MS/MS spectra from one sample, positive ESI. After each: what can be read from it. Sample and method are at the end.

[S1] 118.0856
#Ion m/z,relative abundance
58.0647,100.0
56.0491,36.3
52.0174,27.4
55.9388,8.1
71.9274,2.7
The ion is C5H12NO2+. Estimated probability 1.00. It comes off at 0.1 min.
Annotated peaks: 52.0174 = C3H2N+ loss of C2H10O2; 56.0491 = C3H6N+ loss of C2H6O2; 58.0647 = C3H8N+ loss of C2H4O2

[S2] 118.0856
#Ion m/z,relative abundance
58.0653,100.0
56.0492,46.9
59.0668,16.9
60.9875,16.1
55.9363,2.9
The ion is C5H12NO2+. Estimated probability 1.00. It comes off at 0.2 min.
Annotated peaks: 56.0492 = C3H6N+ loss of C2H6O2; 58.0653 = C3H8N+ loss of C2H4O2

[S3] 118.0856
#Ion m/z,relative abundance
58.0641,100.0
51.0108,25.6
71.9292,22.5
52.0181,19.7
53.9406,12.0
The ion is C5H12NO2+. Estimated probability 0.99. It comes off at 0.2 min.
Annotated peaks: 52.0181 = C3H2N+ loss of C2H10O2; 58.0641 = C3H8N+ loss of C2H4O2

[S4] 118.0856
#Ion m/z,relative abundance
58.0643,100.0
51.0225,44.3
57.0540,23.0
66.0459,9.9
The ion is C5H12NO2+. Estimated probability 1.00. It comes off at 0.3 min.
Annotated peaks: 51.0225 = C4H3+ loss of CH9NO2; 58.0643 = C3H8N+ loss of C2H4O2

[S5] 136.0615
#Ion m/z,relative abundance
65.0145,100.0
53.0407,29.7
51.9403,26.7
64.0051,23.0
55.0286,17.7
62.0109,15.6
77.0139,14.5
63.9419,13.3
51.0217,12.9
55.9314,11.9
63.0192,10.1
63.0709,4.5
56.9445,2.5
The ion is C5H6N5+. Class: Pyrazolopyrimidines. Estimated probability 0.95. It comes off at 0.5 min.
Annotated peaks: 55.0286 = C2H3N2+ loss of C3H3N3; 65.0145 = C3HN2+ loss of C2H5N3; 77.0139 = C4HN2+ loss of CH5N3

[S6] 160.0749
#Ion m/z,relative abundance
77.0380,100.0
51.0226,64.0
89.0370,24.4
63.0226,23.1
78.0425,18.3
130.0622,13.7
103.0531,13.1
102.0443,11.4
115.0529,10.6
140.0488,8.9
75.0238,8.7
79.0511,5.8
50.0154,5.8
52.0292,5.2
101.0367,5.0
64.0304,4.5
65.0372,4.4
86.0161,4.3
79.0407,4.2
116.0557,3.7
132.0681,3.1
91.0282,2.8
The ion is C10H10NO+. Estimated probability 1.00. It comes off at 0.6 min.
Annotated peaks: 51.0226 = C4H3+; 63.0226 = C5H3+ loss of C5H7NO; 65.0372 = C5H5+ loss of C5H5NO; 77.0380 = C6H5+ loss of C4H5NO; 89.0370 = C7H5+ loss of C3H5NO; 101.0367 = C8H5+ loss of C2H5NO; 103.0531 = C8H7+ loss of C2H3NO; 115.0529 = C9H7+ loss of CH3NO

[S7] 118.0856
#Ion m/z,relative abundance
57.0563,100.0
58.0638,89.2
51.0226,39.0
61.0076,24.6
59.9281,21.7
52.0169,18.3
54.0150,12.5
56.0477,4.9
The ion is C5H12NO2+. Estimated probability 1.00. It comes off at 0.6 min.
Annotated peaks: 51.0226 = C4H3+ loss of CH9NO2; 52.0169 = C3H2N+ loss of C2H10O2; 56.0477 = C3H6N+ loss of C2H6O2; 58.0638 = C3H8N+ loss of C2H4O2

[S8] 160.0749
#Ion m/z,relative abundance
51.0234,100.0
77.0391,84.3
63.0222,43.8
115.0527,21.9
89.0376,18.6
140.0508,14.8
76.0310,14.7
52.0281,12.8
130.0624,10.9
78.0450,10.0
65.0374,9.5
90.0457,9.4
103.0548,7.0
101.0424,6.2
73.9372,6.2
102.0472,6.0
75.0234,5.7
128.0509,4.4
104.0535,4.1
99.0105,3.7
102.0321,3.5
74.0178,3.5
The ion is C10H10NO+. Estimated probability 1.00. It comes off at 0.6 min.
Annotated peaks: 51.0234 = C4H3+; 63.0222 = C5H3+ loss of C5H7NO; 65.0374 = C5H5+ loss of C5H5NO; 77.0391 = C6H5+ loss of C4H5NO; 89.0376 = C7H5+ loss of C3H5NO; 103.0548 = C8H7+ loss of C2H3NO; 115.0527 = C9H7+ loss of CH3NO

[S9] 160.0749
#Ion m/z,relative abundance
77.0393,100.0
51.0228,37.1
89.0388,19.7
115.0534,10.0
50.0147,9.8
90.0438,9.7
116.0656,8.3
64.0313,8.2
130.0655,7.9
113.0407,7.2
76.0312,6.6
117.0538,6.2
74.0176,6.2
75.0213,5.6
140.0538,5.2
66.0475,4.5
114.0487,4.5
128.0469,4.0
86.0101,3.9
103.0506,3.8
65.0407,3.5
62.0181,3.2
The ion is C10H10NO+. Estimated probability 1.00. It comes off at 0.6 min.
Annotated peaks: 51.0228 = C4H3+; 77.0393 = C6H5+ loss of C4H5NO; 89.0388 = C7H5+ loss of C3H5NO; 115.0534 = C9H7+ loss of CH3NO; 130.0655 = C9H8N+ loss of CH2O

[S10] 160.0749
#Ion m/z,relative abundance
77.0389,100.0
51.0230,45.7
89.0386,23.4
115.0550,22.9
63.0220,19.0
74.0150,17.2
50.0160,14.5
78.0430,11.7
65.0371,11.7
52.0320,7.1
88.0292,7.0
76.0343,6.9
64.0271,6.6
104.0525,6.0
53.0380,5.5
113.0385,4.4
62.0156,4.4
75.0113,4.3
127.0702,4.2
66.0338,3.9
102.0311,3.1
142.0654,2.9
The ion is C10H10NO+. Estimated probability 1.00. It comes off at 0.6 min.
Annotated peaks: 51.0230 = C4H3+; 53.0380 = C4H5+; 63.0220 = C5H3+ loss of C5H7NO; 65.0371 = C5H5+ loss of C5H5NO; 77.0389 = C6H5+ loss of C4H5NO; 89.0386 = C7H5+ loss of C3H5NO; 113.0385 = C9H5+ loss of CH5NO; 115.0550 = C9H7+ loss of CH3NO

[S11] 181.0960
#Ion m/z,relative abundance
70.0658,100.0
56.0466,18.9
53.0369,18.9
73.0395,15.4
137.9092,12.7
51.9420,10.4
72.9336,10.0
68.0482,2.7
The ion is C9H13N2O2+. Estimated probability 1.00. It comes off at 0.6 min.
Annotated peaks: 53.0369 = C4H5+; 70.0658 = C4H8N+; 73.0395 = C2H5N2O+

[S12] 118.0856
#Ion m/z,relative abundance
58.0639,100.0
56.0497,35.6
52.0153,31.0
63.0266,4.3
The ion is C5H12NO2+. Estimated probability 1.00. It comes off at 0.7 min.
Annotated peaks: 56.0497 = C3H6N+ loss of C2H6O2; 58.0639 = C3H8N+ loss of C2H4O2

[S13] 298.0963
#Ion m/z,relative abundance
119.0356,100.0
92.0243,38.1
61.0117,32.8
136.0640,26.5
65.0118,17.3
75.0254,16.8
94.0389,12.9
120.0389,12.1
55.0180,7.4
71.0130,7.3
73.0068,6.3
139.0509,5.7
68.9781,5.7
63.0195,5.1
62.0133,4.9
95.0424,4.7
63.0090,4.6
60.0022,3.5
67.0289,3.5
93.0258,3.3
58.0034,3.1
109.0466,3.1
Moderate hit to 5'-methylthioadenosine, CSCC1OC(n2cnc3c(N)ncnc32)C(O)C1O; C11H15N5O3S as [M+H]+. The formula is firmer than the structure. (5-deoxyribonucleosides). It comes off at 0.8 min.
Annotated peaks: 61.0117 = C2H5S+; 65.0118 = C3HN2+; 67.0289 = C3H3N2+; 71.0130 = C3H3O2+; 75.0254 = C3H7S+; 92.0243 = C4H2N3+; 94.0389 = C4H4N3+; 119.0356 = C5H3N4+

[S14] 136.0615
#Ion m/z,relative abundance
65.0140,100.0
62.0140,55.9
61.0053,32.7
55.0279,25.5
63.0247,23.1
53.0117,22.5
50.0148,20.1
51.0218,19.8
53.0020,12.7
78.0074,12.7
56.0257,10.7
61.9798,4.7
The ion is C5H6N5+. Estimated probability 0.98. It comes off at 0.8 min.
Annotated peaks: 53.0117 = C2HN2+ loss of C3H5N3; 55.0279 = C2H3N2+ loss of C3H3N3; 65.0140 = C3HN2+ loss of C2H5N3; 78.0074 = C3N3+ loss of C2H6N2

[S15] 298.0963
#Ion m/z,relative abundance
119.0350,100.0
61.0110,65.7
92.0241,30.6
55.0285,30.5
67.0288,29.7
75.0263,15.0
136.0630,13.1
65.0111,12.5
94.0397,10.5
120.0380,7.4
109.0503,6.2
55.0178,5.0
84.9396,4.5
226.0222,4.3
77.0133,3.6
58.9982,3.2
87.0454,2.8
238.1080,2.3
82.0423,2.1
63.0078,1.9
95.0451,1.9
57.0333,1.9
C11H15N5O3S, seen as [M+H]+. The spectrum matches 5'-methylthioadenosine, CSCC1OC(n2cnc3c(N)ncnc32)C(O)C1O (MSI level 2). It comes off at 0.8 min.
Annotated peaks: 55.0285 = C2H3N2+; 61.0110 = C2H5S+; 67.0288 = C3H3N2+; 75.0263 = C3H7S+; 77.0133 = C4HN2+; 92.0241 = C4H2N3+; 94.0397 = C4H4N3+; 109.0503 = C4H5N4+; 119.0350 = C5H3N4+

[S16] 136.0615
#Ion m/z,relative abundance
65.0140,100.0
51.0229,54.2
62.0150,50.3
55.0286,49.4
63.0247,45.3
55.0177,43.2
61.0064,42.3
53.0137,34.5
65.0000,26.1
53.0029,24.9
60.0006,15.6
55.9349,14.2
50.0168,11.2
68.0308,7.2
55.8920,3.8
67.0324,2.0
The ion is C5H6N5+. Estimated probability 1.00. It comes off at 0.8 min.
Annotated peaks: 53.0137 = C2HN2+ loss of C3H5N3; 55.0286 = C2H3N2+ loss of C3H3N3; 65.0140 = C3HN2+ loss of C2H5N3

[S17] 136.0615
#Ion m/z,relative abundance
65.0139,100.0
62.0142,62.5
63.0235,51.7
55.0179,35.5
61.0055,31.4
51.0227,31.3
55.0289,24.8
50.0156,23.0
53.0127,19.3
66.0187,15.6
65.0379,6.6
The ion is C5H6N5+. Estimated probability 1.00. It comes off at 0.9 min.
Annotated peaks: 53.0127 = C2HN2+ loss of C3H5N3; 55.0289 = C2H3N2+ loss of C3H3N3; 65.0139 = C3HN2+ loss of C2H5N3

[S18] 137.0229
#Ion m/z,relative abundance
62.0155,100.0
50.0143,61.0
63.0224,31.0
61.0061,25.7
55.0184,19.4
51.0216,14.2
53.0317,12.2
The ion is C7H5O3+. Estimated probability 0.94. It comes off at 0.9 min.
Annotated peaks: 51.0216 = C4H3+ loss of C3H2O3; 55.0184 = C3H3O+ loss of C4H2O2; 63.0224 = C5H3+ loss of C2H2O3

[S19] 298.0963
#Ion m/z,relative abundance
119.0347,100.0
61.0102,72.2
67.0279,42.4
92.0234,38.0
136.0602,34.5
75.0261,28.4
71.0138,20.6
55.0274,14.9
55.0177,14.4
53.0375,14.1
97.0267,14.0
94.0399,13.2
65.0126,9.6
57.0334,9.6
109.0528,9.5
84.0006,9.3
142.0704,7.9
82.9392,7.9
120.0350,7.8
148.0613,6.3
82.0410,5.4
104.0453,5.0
[M+H]+ of C11H15N5O3S. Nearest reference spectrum 5'-methylthioadenosine, CSCC1OC(n2cnc3c(N)ncnc32)C(O)C1O; the fit is partial, so an isomer is as likely. Compound class: Nucleosides, nucleotides, and analogues / 5-deoxyribonucleosides. It comes off at 0.9 min.
Annotated peaks: 55.0274 = C2H3N2+; 57.0334 = C3H5O+; 61.0102 = C2H5S+; 65.0126 = C3HN2+; 67.0279 = C3H3N2+; 71.0138 = C3H3O2+; 75.0261 = C3H7S+; 92.0234 = C4H2N3+; 94.0399 = C4H4N3+; 119.0347 = C5H3N4+; 136.0602 = C5H6N5+

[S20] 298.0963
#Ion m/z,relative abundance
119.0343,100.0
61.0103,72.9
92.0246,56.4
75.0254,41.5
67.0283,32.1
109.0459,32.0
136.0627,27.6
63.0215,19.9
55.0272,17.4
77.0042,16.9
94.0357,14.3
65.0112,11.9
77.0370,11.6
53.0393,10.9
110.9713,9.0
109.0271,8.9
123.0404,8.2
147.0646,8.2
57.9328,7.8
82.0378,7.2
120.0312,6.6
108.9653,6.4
C11H15N5O3S, [M+H]+: 5'-methylthioadenosine or an isomer (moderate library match). CSCC1OC(n2cnc3c(N)ncnc32)C(O)C1O. Class: Nucleosides, nucleotides, and analogues > 5-deoxyribonucleosides. It comes off at 0.9 min.
Annotated peaks: 61.0103 = C2H5S+; 67.0283 = C3H3N2+; 75.0254 = C3H7S+; 92.0246 = C4H2N3+; 119.0343 = C5H3N4+

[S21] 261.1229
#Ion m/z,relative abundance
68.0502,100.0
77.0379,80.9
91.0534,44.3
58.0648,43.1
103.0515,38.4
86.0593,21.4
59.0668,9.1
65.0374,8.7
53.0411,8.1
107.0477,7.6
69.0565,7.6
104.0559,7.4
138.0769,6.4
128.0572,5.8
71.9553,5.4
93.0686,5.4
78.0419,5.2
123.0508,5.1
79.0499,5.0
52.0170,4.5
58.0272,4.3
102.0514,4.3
Ion C14H17N2O3+, likely [M+H]+ of C14H16N2O3; structure open. Class: Carboxylic acids and derivatives. Estimated probability 0.97. It comes off at 1.0 min.
Ranked candidates for C14H16N2O3 [M+H]+: cyclo(Phe-4-Hyp), O=C1C(Cc2ccccc2)N=C(O)C2CC(O)CN12 33%; cyclo(-L-Phe-D-6-Hyp), O=C1C(Cc2ccccc2)N=C(O)C2(O)CCCN12 7%; CC12CCC(=O)N1C(Cc1ccccc1)C(=O)N2O 6%; O=C1NC(Cc2ccccc2)C(=O)N2CCC(O)C12 5%; other 49%
Annotated peaks: 52.0170 = C3H2N+; 58.0272 = C2H4NO+; 58.0648 = C3H8N+; 65.0374 = C5H5+; 68.0502 = C4H6N+; 77.0379 = C6H5+; 86.0593 = C4H8NO+; 91.0534 = C7H7+; 93.0686 = C7H9+; 107.0477 = C7H7O+

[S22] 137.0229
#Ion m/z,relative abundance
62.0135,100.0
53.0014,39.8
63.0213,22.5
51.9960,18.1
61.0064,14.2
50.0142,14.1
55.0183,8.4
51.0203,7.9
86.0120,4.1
The ion is C7H5O3+. Estimated probability 0.94. It comes off at 1.8 min.
Annotated peaks: 53.0014 = C3HO+ loss of C4H4O2; 55.0183 = C3H3O+ loss of C4H2O2; 63.0213 = C5H3+ loss of C2H2O3

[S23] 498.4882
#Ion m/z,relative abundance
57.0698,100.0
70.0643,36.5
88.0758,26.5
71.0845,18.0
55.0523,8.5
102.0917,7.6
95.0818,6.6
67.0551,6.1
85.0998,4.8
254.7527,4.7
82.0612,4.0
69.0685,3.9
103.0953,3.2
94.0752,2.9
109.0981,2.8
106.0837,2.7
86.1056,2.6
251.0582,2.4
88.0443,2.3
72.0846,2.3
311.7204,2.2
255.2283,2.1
The ion is C31H64NO3+. Estimated probability 0.93. It comes off at 2.6 min.
Annotated peaks: 57.0698 = C4H9+; 67.0551 = C5H7+; 71.0845 = C5H11+; 85.0998 = C6H13+

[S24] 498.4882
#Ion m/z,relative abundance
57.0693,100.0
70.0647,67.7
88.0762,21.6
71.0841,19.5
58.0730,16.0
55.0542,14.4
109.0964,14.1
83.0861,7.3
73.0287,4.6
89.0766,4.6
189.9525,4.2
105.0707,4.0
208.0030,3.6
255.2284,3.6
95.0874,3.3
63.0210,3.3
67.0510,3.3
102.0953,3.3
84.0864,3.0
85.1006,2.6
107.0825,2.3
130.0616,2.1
The ion is C31H64NO3+. Estimated probability 0.93. It comes off at 2.7 min.
Annotated peaks: 55.0542 = C4H7+; 57.0693 = C4H9+; 71.0841 = C5H11+; 73.0287 = C3H5O2+; 83.0861 = C6H11+; 105.0707 = C8H9+

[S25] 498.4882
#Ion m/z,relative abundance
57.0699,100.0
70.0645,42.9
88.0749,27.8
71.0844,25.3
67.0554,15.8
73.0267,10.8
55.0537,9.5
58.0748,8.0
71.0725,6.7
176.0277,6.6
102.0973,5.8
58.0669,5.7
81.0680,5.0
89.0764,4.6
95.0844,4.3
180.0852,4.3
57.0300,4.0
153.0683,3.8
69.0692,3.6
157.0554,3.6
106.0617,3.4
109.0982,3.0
The ion is C31H64NO3+. Estimated probability 0.93. It comes off at 2.7 min.
Annotated peaks: 55.0537 = C4H7+; 57.0699 = C4H9+; 67.0554 = C5H7+; 71.0844 = C5H11+; 73.0267 = C3H5O2+; 81.0680 = C6H9+; 95.0844 = C7H11+

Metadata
Sample origin: Antarctic bacteria
Mass spectrometer: Agilent QTOF
Medium: CGA
Treatment: lipopolysaccharide (LPS)
Title: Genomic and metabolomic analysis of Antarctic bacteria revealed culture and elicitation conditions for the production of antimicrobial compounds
